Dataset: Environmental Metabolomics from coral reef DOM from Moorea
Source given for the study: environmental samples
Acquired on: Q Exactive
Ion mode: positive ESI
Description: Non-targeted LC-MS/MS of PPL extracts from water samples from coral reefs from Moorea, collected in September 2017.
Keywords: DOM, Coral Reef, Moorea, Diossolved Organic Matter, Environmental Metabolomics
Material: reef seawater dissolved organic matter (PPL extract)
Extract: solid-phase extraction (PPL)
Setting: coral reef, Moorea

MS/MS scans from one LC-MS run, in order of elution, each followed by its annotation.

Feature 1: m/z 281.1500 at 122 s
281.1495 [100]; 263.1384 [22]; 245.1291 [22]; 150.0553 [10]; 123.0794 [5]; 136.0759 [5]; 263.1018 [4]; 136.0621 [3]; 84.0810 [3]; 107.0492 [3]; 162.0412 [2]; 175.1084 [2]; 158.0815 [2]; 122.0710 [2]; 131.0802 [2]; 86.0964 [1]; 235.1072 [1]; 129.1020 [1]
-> C14H21N2O4+; most likely C14H20N2O4 as [M+H]+. No structure assigned.
Peaks:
- 84.0810 = C5H10N+
- 86.0964 = C5H12N+
- 107.0492 = C7H7O+
- 129.1020 = C6H13N2O+
- 136.0759 = C8H10NO+
- 150.0553 = C8H8NO2+
- 158.0815 = C7H12NO3+
- 175.1084 = C7H15N2O3+
- 235.1072 = C12H15N2O3+ (loss of C2H6O)
- 245.1291 = C14H17N2O2+ (loss of 2 H2O)
- 263.1384 = C14H19N2O3+ (loss of H2O)
- 281.1495 = precursor

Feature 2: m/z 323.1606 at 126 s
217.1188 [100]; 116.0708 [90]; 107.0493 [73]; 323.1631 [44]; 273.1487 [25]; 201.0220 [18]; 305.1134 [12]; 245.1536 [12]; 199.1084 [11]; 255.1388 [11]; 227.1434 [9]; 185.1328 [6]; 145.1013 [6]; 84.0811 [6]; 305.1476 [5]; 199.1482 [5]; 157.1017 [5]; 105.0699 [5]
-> C16H23N2O5+; most likely C16H22N2O5 as [M+H]+. No structure assigned.
Peaks:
- 84.0811 = C5H10N+
- 105.0699 = C8H9+
- 107.0493 = C7H7O+
- 116.0708 = C5H10NO2+
- 145.1013 = C11H13+
- 157.1017 = C12H13+
- 185.1328 = C14H17+
- 199.1084 = C9H15N2O3+
- 199.1482 = C15H19+
- 217.1188 = C9H17N2O4+
- 323.1631 = precursor

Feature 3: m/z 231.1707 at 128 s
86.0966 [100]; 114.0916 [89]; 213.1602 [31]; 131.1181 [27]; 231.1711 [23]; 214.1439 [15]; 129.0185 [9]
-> C11H23N2O3+; most likely C11H22N2O3 as [M+H]+. No structure assigned.
Peaks:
- 86.0966 = C5H12N+
- 114.0916 = C6H12NO+
- 131.1181 = C6H15N2O+
- 213.1602 = C11H21N2O2+ (loss of H2O)
- 214.1439 = C11H20NO3+ (loss of NH3)
- 231.1711 = precursor

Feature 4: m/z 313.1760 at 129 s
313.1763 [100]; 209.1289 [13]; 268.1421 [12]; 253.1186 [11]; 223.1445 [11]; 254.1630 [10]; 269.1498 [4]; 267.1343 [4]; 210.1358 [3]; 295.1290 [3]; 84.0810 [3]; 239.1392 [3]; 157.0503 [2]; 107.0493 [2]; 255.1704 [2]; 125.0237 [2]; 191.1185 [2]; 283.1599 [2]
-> Best ion formula, uncertain: C15H25N2O5+.
Peaks:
- 84.0810 = C5H10N+
- 107.0493 = C7H7O+
- 125.0237 = C6H5O3+
- 157.0503 = C7H9O4+
- 191.1185 = C11H15N2O+
- 209.1289 = C11H17N2O2+
- 210.1358 = C11H18N2O2+•
- 223.1445 = C12H19N2O2+ (loss of C3H6O3)
- 239.1392 = C12H19N2O3+ (loss of C3H6O2)
- 253.1186 = C12H17N2O4+ (loss of C3H8O)
- 254.1630 = C13H22N2O3+•
- 255.1704 = C13H23N2O3+ (loss of C2H2O2)
- 267.1343 = C13H19N2O4+ (loss of C2H6O)
- 268.1421 = C13H20N2O4+•
- 269.1498 = C13H21N2O4+ (loss of C2H4O)
- 313.1763 = precursor

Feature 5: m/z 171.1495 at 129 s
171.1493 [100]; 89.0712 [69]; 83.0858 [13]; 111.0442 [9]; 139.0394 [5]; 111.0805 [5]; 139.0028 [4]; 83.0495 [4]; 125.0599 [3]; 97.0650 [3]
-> C9H19N2O+; most likely C9H18N2O as [M+H]+. No structure assigned.
Peaks:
- 83.0495 = C5H7O+ (loss of C4H12N2)
- 83.0858 = C6H11+ (loss of C3H8N2O)
- 89.0712 = C3H9N2O+ (loss of C6H10)
- 97.0650 = C6H9O+ (loss of C3H10N2)
- 111.0805 = C7H11O+ (loss of C2H8N2)
- 171.1493 = precursor

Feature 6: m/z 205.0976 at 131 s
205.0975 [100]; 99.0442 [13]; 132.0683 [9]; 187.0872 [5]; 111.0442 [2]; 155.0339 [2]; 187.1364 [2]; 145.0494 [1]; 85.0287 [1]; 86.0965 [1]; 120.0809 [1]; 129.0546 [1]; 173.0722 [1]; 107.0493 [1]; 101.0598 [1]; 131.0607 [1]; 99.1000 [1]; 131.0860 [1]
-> Composition C11H13N2O2+; not identified further.
Peaks:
- 85.0287 = C4H5O2+
- 99.0442 = C5H7O2+
- 101.0598 = C5H9O2+
- 107.0493 = C7H7O+ (loss of C4H6N2O)
- 111.0442 = C6H7O2+ (loss of C5H6N2)
- 120.0809 = C8H10N+ (loss of C3H3NO2)
- 131.0607 = C8H7N2+ (loss of C3H6O2)
- 131.0860 = C10H11+ (loss of CH2N2O2)
- 132.0683 = C8H8N2+•
- 187.0872 = C11H11N2O+ (loss of H2O)
- 205.0975 = precursor

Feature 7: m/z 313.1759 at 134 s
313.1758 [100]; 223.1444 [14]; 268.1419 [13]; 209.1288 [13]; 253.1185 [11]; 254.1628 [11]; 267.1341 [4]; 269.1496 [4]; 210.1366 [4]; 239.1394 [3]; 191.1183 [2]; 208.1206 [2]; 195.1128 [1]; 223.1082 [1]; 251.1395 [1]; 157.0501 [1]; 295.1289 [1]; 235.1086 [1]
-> Best ion formula, uncertain: C15H25N2O5+.
Peaks:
- 157.0501 = C7H9O4+
- 191.1183 = C11H15N2O+
- 195.1128 = C10H15N2O2+
- 208.1206 = C11H16N2O2+•
- 209.1288 = C11H17N2O2+
- 210.1366 = C11H18N2O2+•
- 223.1082 = C11H15N2O3+ (loss of C4H10O2)
- 223.1444 = C12H19N2O2+ (loss of C3H6O3)
- 235.1086 = C12H15N2O3+ (loss of C3H10O2)
- 239.1394 = C12H19N2O3+ (loss of C3H6O2)
- 251.1395 = C13H19N2O3+ (loss of C2H6O2)
- 253.1185 = C12H17N2O4+ (loss of C3H8O)
- 254.1628 = C13H22N2O3+•
- 267.1341 = C13H19N2O4+ (loss of C2H6O)
- 268.1419 = C13H20N2O4+•
- 269.1496 = C13H21N2O4+ (loss of C2H4O)
- 313.1758 = precursor

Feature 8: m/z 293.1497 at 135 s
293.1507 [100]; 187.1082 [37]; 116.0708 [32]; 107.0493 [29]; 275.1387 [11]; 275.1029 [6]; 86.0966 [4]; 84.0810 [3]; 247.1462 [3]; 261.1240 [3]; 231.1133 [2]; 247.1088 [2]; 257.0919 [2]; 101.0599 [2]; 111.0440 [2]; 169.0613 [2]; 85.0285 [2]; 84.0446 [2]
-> Composition C15H21N2O4+; not identified further. Class: Carboxylic acids and derivatives.
Peaks:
- 84.0446 = C4H6NO+
- 84.0810 = C5H10N+
- 85.0285 = C4H5O2+
- 86.0966 = C5H12N+
- 101.0599 = C5H9O2+
- 107.0493 = C7H7O+
- 111.0440 = C6H7O2+
- 116.0708 = C5H10NO2+
- 169.0613 = C7H9N2O3+
- 187.1082 = C8H15N2O3+
- 231.1133 = C13H15N2O2+ (loss of C2H6O2)
- 247.1088 = C13H15N2O3+ (loss of C2H6O)
- 261.1240 = C14H17N2O3+ (loss of CH4O)
- 275.1387 = C15H19N2O3+ (loss of H2O)
- 293.1507 = precursor

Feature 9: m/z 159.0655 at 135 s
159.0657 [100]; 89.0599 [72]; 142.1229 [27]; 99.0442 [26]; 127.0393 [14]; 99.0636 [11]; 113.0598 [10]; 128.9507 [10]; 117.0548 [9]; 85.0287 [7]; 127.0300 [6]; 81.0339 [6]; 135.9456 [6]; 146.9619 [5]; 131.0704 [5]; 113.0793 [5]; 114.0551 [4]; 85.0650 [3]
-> Composition C7H11O4+; not identified further. Possibly formed in the source.
Peaks:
- 81.0339 = C5H5O+ (loss of C2H6O3)
- 85.0287 = C4H5O2+ (loss of C3H6O2)
- 85.0650 = C5H9O+ (loss of C2H2O3)
- 89.0599 = C4H9O2+ (loss of C3H2O2)
- 99.0442 = C5H7O2+ (loss of C2H4O2)
- 113.0598 = C6H9O2+ (loss of CH2O2)
- 117.0548 = C5H9O3+ (loss of C2H2O)
- 127.0393 = C6H7O3+ (loss of CH4O)
- 131.0704 = C6H11O3+ (loss of CO)
- 159.0657 = precursor

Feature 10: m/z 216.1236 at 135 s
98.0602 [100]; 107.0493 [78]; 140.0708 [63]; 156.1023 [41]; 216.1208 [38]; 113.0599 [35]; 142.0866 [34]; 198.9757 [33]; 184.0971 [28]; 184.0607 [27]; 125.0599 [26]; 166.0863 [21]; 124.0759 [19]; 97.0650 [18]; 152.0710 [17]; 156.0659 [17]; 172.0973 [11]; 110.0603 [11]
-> Composition C10H18NO4+; not identified further.
Peaks:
- 97.0650 = C6H9O+
- 98.0602 = C5H8NO+
- 107.0493 = C7H7O+
- 110.0603 = C6H8NO+
- 113.0599 = C6H9O2+
- 124.0759 = C7H10NO+ (loss of C3H8O3)
- 125.0599 = C7H9O2+ (loss of C3H9NO2)
- 140.0708 = C7H10NO2+ (loss of C3H8O2)
- 142.0866 = C7H12NO2+ (loss of C3H6O2)
- 152.0710 = C8H10NO2+ (loss of C2H8O2)
- 156.0659 = C7H10NO3+ (loss of C3H8O)
- 156.1023 = C8H14NO2+ (loss of C2H4O2)
- 166.0863 = C9H12NO2+ (loss of CH6O2)
- 172.0973 = C8H14NO3+ (loss of C2H4O)
- 184.0971 = C9H14NO3+ (loss of CH4O)
- 216.1208 = precursor

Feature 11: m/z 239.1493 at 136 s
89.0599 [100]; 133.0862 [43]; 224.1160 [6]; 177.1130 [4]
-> Composition C10H23O6+; not identified further. Class: Organooxygen compounds. Possibly formed in the source.
Peaks:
- 89.0599 = C4H9O2+
- 133.0862 = C6H13O3+
- 177.1130 = C8H17O4+ (loss of C2H6O2)

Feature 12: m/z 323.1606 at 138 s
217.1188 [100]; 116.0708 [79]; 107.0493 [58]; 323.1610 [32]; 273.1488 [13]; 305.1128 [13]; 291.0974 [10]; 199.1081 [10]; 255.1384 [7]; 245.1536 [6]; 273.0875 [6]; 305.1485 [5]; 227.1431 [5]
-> C16H23N2O5+; most likely C16H22N2O5 as [M+H]+. No structure assigned.
Peaks:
- 107.0493 = C7H7O+
- 116.0708 = C5H10NO2+
- 199.1081 = C9H15N2O3+
- 217.1188 = C9H17N2O4+
- 323.1610 = precursor
